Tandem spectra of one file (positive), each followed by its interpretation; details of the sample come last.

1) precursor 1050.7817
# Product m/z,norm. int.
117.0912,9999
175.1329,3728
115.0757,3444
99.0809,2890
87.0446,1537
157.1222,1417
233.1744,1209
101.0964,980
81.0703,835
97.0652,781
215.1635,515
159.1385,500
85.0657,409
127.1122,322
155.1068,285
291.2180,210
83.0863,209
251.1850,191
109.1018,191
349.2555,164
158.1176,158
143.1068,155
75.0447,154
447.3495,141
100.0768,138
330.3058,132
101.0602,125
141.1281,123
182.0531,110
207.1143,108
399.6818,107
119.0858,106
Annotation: Unknown. Eluted at 418 s.

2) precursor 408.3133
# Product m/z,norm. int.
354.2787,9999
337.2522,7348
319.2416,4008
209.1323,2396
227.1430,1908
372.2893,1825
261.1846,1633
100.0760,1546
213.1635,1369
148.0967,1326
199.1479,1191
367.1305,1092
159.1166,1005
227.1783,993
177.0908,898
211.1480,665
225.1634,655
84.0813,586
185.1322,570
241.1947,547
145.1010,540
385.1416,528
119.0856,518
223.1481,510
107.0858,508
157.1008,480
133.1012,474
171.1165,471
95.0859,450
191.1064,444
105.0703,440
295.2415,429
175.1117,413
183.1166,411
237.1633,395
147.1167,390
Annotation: Level 3: related to the [M+H]+ ion of a known compound, CC(CCC(=O)OCCN)C1CCC2C3C(O)CC4CC(O)CCC4(C)C3CC(O)C12C, with -C2H4O (-44.0262 Da). 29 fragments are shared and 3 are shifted. Ion C24H42NO4+, neutral C24H41NO4. The formula is firmer than the structure. Eluted at 327 s.
Annotated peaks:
- m/z 95.0859 C7H11+
- m/z 100.0760 C5H10NO+
- m/z 105.0703 C8H9+
- m/z 107.0858 C8H11+
- m/z 119.0856 C9H11+
- m/z 133.1012 C10H13+
- m/z 147.1167 C11H15+
- m/z 157.1008 C12H13+
- m/z 159.1166 C12H15+
- m/z 171.1165 C13H15+
- m/z 175.1117 C12H15O+
- m/z 183.1166 C14H15+
- m/z 185.1322 C14H17+
- m/z 199.1479 C15H19+
- m/z 209.1323 C16H17+ loss of C8H25NO4
- m/z 211.1480 C16H19+ loss of C8H23NO4
- m/z 213.1635 C16H21+ loss of C8H21NO4
- m/z 223.1481 C17H19+ loss of C7H23NO4
- m/z 295.2415 C22H31+ loss of C2H11NO4
- m/z 319.2416 C24H31+ loss of H11NO4
- m/z 337.2522 C24H33O+ loss of H9NO3

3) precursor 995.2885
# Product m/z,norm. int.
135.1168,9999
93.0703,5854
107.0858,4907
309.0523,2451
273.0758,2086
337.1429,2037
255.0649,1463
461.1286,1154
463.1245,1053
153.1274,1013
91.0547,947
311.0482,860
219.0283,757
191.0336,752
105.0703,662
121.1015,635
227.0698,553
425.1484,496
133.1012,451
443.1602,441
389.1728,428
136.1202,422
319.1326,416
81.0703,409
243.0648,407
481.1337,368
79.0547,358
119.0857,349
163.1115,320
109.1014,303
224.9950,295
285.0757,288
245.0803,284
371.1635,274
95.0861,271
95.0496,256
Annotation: No confident match or formula. Eluted at 407 s.

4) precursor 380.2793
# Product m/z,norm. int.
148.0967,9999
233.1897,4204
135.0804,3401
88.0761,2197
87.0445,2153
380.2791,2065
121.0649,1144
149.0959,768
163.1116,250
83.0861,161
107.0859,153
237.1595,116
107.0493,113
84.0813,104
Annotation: Ion formula C22H38NO4+; adduct and structure open. Estimated probability 0.99. Eluted at 343 s.
Annotated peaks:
- m/z 87.0445 C4H7O2+
- m/z 88.0761 C4H10NO+
- m/z 121.0649 C8H9O+
- m/z 135.0804 C9H11O+
- m/z 148.0967 C6H14NO3+
- m/z 149.0959 C10H13O+
- m/z 233.1897 C16H25O+ loss of C6H13NO3
- m/z 380.2791 precursor

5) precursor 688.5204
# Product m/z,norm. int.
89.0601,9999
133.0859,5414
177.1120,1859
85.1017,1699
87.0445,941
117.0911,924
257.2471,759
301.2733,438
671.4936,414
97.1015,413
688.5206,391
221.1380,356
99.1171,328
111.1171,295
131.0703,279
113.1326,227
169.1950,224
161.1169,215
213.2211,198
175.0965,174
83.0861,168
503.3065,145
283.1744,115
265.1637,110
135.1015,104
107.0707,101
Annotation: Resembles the [M+NH4]+ spectrum of Polidocanol (CCCCCCCCCCCCOCCOCCOCCOCCOCCOCCOCCOCCOCCO, m/z 600.4681); the precursor differs by +C4H8O2. 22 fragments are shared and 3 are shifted. Likely C34H70O12, observed as [M+NH4]+. Eluted at 414 s.
Annotated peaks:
- m/z 83.0861 C6H11+
- m/z 85.1017 C6H13+
- m/z 87.0445 C4H7O2+
- m/z 89.0601 C4H9O2+
- m/z 97.1015 C7H13+
- m/z 99.1171 C7H15+
- m/z 107.0707 C4H11O3+
- m/z 111.1171 C8H15+
- m/z 113.1326 C8H17+
- m/z 117.0911 C6H13O2+
- m/z 131.0703 C6H11O3+
- m/z 133.0859 C6H13O3+
- m/z 135.1015 C6H15O3+
- m/z 161.1169 C8H17O3+
- m/z 169.1950 C12H25+
- m/z 175.0965 C8H15O4+
- m/z 177.1120 C8H17O4+
- m/z 213.2211 C14H29O+
- m/z 221.1380 C10H21O5+
- m/z 257.2471 C16H33O2+
- m/z 265.1637 C12H25O6+
- m/z 283.1744 C12H27O7+
- m/z 301.2733 C18H37O3+
- m/z 503.3065 C22H47O12+ loss of C12H27N
- m/z 671.4936 C34H71O12+ loss of NH3
- m/z 688.5206 precursor

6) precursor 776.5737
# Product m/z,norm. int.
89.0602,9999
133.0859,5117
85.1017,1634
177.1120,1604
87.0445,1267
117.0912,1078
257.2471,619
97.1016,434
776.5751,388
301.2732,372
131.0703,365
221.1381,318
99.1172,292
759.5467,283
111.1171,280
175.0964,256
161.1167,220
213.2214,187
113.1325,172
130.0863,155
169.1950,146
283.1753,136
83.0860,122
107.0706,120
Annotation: Ion C38H82NO14+, likely [M+NH4]+ of C38H78O14; structure open. Estimated probability 0.91. Eluted at 412 s.
Chance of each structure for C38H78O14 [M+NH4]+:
- 30% CCCCCCCCCCCCOCCOCCOCCOCCOCCOCCOCCOCCOCCOCCOCCOCCOCCO
- 70% not listed
Annotated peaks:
- m/z 85.1017 C6H13+
- m/z 87.0445 C4H7O2+
- m/z 89.0602 C4H9O2+
- m/z 97.1016 C7H13+
- m/z 117.0912 C6H13O2+
- m/z 133.0859 C6H13O3+
- m/z 177.1120 C8H17O4+
- m/z 257.2471 C16H33O2+
- m/z 776.5751 precursor

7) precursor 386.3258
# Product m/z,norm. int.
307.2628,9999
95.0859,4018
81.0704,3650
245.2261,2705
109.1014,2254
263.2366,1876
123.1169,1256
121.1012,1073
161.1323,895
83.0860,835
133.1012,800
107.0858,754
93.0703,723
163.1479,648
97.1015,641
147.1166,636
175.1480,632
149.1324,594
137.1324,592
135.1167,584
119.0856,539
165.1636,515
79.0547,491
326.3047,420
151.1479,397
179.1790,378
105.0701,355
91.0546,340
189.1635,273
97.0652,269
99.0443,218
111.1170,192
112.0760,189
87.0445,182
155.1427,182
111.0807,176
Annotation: Ion C22H44NO4+, likely [M+NH4]+ of C22H40O4; structure open. Estimated probability 0.90. Eluted at 433 s.
Chance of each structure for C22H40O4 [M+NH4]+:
- 49% 2-(2-hydroxyethoxy)ethyl (9Z,12Z)-octadeca-9,12-dienoate, CCCCCC=CCC=CCCCCCCCC(=O)OCCOCCO
- 51% not listed
Annotated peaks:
- m/z 79.0547 C6H7+
- m/z 81.0704 C6H9+
- m/z 83.0860 C6H11+
- m/z 93.0703 C7H9+
- m/z 95.0859 C7H11+
- m/z 97.1015 C7H13+
- m/z 107.0858 C8H11+
- m/z 109.1014 C8H13+
- m/z 119.0856 C9H11+
- m/z 121.1012 C9H13+
- m/z 123.1169 C9H15+
- m/z 133.1012 C10H13+
- m/z 135.1167 C10H15+
- m/z 137.1324 C10H17+
- m/z 147.1166 C11H15+
- m/z 149.1324 C11H17+
- m/z 161.1323 C12H17+
- m/z 163.1479 C12H19+
- m/z 165.1636 C12H21+
- m/z 175.1480 C13H19+
- m/z 307.2628 C20H35O2+ loss of C2H9NO2
- m/z 326.3047 C20H40NO2+ loss of C2H4O2

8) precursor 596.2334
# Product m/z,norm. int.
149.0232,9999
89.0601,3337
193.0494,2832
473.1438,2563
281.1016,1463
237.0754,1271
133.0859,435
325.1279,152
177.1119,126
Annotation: Ion C28H38NO13+, likely [M+NH4]+ of C28H34O13; structure open. Estimated probability 0.99. Eluted at 310 s.
Chance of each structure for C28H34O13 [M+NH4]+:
- 14% O=C(OCCOCCO)c1ccccc1C(=O)OCCOCCOC(=O)c1ccccc1C(=O)OCCOCCO
- 86% not listed
Annotated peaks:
- m/z 89.0601 C4H9O2+
- m/z 133.0859 C6H13O3+
- m/z 149.0232 C8H5O3+
- m/z 193.0494 C10H9O4+
- m/z 237.0754 C12H13O5+
- m/z 281.1016 C14H17O6+

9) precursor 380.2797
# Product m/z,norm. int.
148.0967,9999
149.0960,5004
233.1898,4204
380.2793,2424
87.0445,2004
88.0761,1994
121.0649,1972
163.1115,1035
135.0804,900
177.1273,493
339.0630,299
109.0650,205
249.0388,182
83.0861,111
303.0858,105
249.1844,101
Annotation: Ion formula C22H38NO4+; adduct and structure open. Estimated probability 0.99. Eluted at 387 s.
Annotated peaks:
- m/z 87.0445 C4H7O2+
- m/z 88.0761 C4H10NO+
- m/z 121.0649 C8H9O+
- m/z 135.0804 C9H11O+
- m/z 148.0967 C6H14NO3+
- m/z 149.0960 C10H13O+
- m/z 163.1115 C11H15O+
- m/z 177.1273 C12H17O+
- m/z 233.1898 C16H25O+ loss of C6H13NO3
- m/z 380.2793 precursor

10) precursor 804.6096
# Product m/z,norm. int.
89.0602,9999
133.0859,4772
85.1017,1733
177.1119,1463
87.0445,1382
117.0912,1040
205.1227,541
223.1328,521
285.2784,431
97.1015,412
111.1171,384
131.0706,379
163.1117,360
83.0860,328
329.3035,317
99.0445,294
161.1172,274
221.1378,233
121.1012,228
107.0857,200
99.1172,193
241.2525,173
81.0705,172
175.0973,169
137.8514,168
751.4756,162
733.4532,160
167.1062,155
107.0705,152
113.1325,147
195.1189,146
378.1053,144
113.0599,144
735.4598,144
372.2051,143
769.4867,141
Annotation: Ion C40H86NO14+, likely [M+NH4]+ of C40H82O14; structure open. Estimated probability 0.92. Eluted at 435 s.
Chance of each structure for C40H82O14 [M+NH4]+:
- 49% CCCCCCCCCCCCCCOCCOCCOCCOCCOCCOCCOCCOCCOCCOCCOCCOCCOCCO
- 51% not listed
Annotated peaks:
- m/z 85.1017 C6H13+
- m/z 87.0445 C4H7O2+
- m/z 89.0602 C4H9O2+
- m/z 97.1015 C7H13+
- m/z 117.0912 C6H13O2+
- m/z 133.0859 C6H13O3+
- m/z 177.1119 C8H17O4+
- m/z 205.1227 C13H17O2+
- m/z 223.1328 C13H19O3+
- m/z 285.2784 C18H37O2+

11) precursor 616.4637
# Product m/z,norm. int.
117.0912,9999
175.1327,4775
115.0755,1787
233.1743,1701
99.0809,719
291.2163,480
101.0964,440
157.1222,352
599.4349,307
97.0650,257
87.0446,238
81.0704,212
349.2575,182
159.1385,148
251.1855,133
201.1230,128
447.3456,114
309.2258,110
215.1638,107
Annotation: PPG (10), CC(O)COC(C)COC(C)COC(C)COC(C)COC(C)COC(C)COC(C)COC(C)COC(C)CO or a close isomer (C30H62O11, [M+NH4]+). Likely class: Organooxygen compounds. Estimated probability 0.95. Eluted at 365 s.
Chance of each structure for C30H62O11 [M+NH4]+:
- 48% PPG (10), CC(O)COC(C)COC(C)COC(C)COC(C)COC(C)COC(C)COC(C)COC(C)COC(C)CO
- 10% CC(O)COC(C)COC(C)COC(C)COC(C)COCC(C)OCC(C)OCC(C)OCC(C)OCC(C)O
- 42% not listed
Annotated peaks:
- m/z 99.0809 C6H11O+
- m/z 101.0964 C6H13O+
- m/z 115.0755 C6H11O2+
- m/z 117.0912 C6H13O2+
- m/z 175.1327 C9H19O3+
- m/z 233.1743 C12H25O4+
- m/z 291.2163 C15H31O5+

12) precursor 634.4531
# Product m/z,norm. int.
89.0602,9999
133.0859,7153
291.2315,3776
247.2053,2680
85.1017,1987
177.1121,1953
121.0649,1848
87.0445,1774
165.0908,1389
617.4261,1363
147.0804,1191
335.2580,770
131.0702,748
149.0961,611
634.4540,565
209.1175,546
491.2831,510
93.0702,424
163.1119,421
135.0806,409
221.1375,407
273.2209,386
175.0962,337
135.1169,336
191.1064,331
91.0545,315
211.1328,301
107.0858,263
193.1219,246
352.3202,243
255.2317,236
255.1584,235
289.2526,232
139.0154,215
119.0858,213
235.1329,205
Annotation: Nonoxynol-9, C33H60O10, [M+NH4]+, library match (level 2). SMILES CCCCCCCCCc1ccc(OCCOCCOCCOCCOCCOCCOCCOCCOCCO)cc1. Eluted at 410 s.
Annotated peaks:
- m/z 85.1017 C6H13+
- m/z 87.0445 C4H7O2+
- m/z 89.0602 C4H9O2+
- m/z 91.0545 C7H7+ benzyl/tropylium
- m/z 93.0702 C7H9+
- m/z 119.0858 C9H11+
- m/z 121.0649 C8H9O+
- m/z 131.0702 C6H11O3+
- m/z 133.0859 C6H13O3+
- m/z 135.0806 C9H11O+
- m/z 147.0804 C10H11O+
- m/z 149.0961 C10H13O+
- m/z 163.1119 C11H15O+
- m/z 165.0908 C10H13O2+
- m/z 175.0962 C8H15O4+
- m/z 177.1121 C8H17O4+
- m/z 191.1064 C12H15O2+
- m/z 193.1219 C12H17O2+
- m/z 209.1175 C12H17O3+
- m/z 211.1328 C12H19O3+
- m/z 221.1375 C10H21O5+
- m/z 247.2053 C17H27O+
- m/z 273.2209 C19H29O+
- m/z 291.2315 C19H31O2+
- m/z 335.2580 C21H35O3+
- m/z 491.2831 C24H43O10+ loss of C9H21N
- m/z 617.4261 C33H61O10+ loss of NH3
- m/z 634.4540 precursor

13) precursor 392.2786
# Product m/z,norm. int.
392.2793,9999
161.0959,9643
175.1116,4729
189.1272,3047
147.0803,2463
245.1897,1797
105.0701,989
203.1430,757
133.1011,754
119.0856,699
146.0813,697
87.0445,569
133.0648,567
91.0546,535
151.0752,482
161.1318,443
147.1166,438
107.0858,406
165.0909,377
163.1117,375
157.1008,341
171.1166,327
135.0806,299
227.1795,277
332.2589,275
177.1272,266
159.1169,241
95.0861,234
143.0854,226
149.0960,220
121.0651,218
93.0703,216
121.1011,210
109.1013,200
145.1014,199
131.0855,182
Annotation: The ion is best explained as C23H38NO4+. Eluted at 347 s.
Annotated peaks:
- m/z 87.0445 C4H7O2+
- m/z 91.0546 C7H7+
- m/z 105.0701 C8H9+
- m/z 107.0858 C8H11+
- m/z 119.0856 C9H11+
- m/z 133.0648 C9H9O+
- m/z 133.1011 C10H13+
- m/z 146.0813 C6H12NO3+
- m/z 147.0803 C10H11O+
- m/z 147.1166 C11H15+
- m/z 151.0752 C9H11O2+
- m/z 161.0959 C11H13O+
- m/z 161.1318 C12H17+
- m/z 175.1116 C12H15O+
- m/z 189.1272 C13H17O+
- m/z 203.1430 C14H19O+ loss of C9H19NO3
- m/z 245.1897 C17H25O+ loss of C6H13NO3
- m/z 392.2793 precursor

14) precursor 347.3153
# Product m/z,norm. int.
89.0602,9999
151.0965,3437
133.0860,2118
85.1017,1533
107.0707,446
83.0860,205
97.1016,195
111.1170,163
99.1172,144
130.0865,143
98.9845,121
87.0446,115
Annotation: Ion formula C20H43O4+; adduct and structure open. Estimated probability 1.00. Eluted at 444 s.
Annotated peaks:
- m/z 85.1017 C6H13+
- m/z 107.0707 C4H11O3+
- m/z 151.0965 C6H15O4+ loss of C14H28

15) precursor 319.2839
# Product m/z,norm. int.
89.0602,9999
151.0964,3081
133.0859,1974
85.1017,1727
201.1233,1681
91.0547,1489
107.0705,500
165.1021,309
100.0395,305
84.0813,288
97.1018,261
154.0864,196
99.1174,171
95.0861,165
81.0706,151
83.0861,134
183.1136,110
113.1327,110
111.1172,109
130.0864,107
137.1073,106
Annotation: C18H38O4, [M+H]+: Triethylene Glycol Monododecyl Ether or an isomer (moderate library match). O(CCO)CCOCCOCCCCCCCCCCCC Chain isomers are possible. Eluted at 426 s.
Annotated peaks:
- m/z 85.1017 C6H13+
- m/z 97.1018 C7H13+
- m/z 99.1174 C7H15+
- m/z 107.0705 C4H11O3+
- m/z 111.1172 C8H15+
- m/z 113.1327 C8H17+
- m/z 151.0964 C6H15O4+ loss of C12H24

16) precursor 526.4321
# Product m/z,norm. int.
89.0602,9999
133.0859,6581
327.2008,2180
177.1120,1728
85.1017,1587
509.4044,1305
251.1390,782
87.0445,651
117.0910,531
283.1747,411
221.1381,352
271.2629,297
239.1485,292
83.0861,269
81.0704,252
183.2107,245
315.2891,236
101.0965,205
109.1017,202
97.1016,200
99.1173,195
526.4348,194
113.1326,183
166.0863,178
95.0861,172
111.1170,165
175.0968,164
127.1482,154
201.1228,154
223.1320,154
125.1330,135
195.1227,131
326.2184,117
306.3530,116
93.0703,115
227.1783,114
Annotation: Ion C27H60NO8+, likely [M+NH4]+ of C27H56O8; structure open. Estimated probability 0.96. Eluted at 425 s.
Chance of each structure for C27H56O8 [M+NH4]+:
- 19% CCCCCCCCCCCCCOCCOCCOCCOCCOCCOCCOCCO
- 10% CCCCCCCCCCCC(C)OCCOCCOCCOCCOCCOCCOCCO (in silico)
- 71% not listed
Annotated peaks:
- m/z 85.1017 C6H13+
- m/z 87.0445 C4H7O2+
- m/z 117.0910 C6H13O2+
- m/z 283.1747 C12H27O7+
- m/z 327.2008 C14H31O8+ loss of C13H29N
- m/z 509.4044 C27H57O8+ loss of NH3
- m/z 526.4348 precursor

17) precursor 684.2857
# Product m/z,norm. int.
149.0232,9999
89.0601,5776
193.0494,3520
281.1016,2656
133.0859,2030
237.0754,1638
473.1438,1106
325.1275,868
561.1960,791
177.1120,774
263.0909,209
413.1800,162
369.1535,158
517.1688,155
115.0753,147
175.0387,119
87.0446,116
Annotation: Ion C32H46NO15+, likely [M+NH4]+ of C32H42O15; structure open. Likely class: Benzene and substituted derivatives. Estimated probability 0.95. Eluted at 320 s.
Chance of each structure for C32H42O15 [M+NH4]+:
- 16% O=C(OCCOCCO)c1ccccc1C(=O)OCCOCCOC(=O)c1ccccc1C(=O)OCCOCCOCCOCCO (in silico)
- 84% not listed
Annotated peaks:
- m/z 89.0601 C4H9O2+
- m/z 133.0859 C6H13O3+
- m/z 149.0232 C8H5O3+
- m/z 177.1120 C8H17O4+
- m/z 193.0494 C10H9O4+
- m/z 237.0754 C12H13O5+
- m/z 281.1016 C14H17O6+
- m/z 325.1275 C16H21O7+

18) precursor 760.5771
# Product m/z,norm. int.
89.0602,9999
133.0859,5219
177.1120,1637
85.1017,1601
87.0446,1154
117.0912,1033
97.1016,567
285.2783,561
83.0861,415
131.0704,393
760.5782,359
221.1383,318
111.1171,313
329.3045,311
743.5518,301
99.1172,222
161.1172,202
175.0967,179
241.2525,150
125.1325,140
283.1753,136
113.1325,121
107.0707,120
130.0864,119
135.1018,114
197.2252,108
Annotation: Ion C38H82NO13+, likely [M+NH4]+ of C38H78O13; structure open. Estimated probability 0.97. Eluted at 433 s.
Chance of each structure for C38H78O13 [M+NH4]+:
- 30% CCCCCCCCCCCCCCOCCOCCOCCOCCOCCOCCOCCOCCOCCOCCOCCOCCO
- 70% not listed
Annotated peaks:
- m/z 83.0861 C6H11+
- m/z 85.1017 C6H13+
- m/z 87.0446 C4H7O2+
- m/z 89.0602 C4H9O2+
- m/z 97.1016 C7H13+
- m/z 117.0912 C6H13O2+
- m/z 133.0859 C6H13O3+
- m/z 177.1120 C8H17O4+
- m/z 285.2783 C18H37O2+
- m/z 760.5782 precursor

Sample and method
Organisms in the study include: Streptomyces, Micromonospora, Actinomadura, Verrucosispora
MS platform: Q Exactive
Run details: extract: ethyl acetate; strain: PTE-009; medium: medium A1; method: Q Exactive, C18, positive mode; material: bacterial culture crude extract; time: 7 days
Dataset: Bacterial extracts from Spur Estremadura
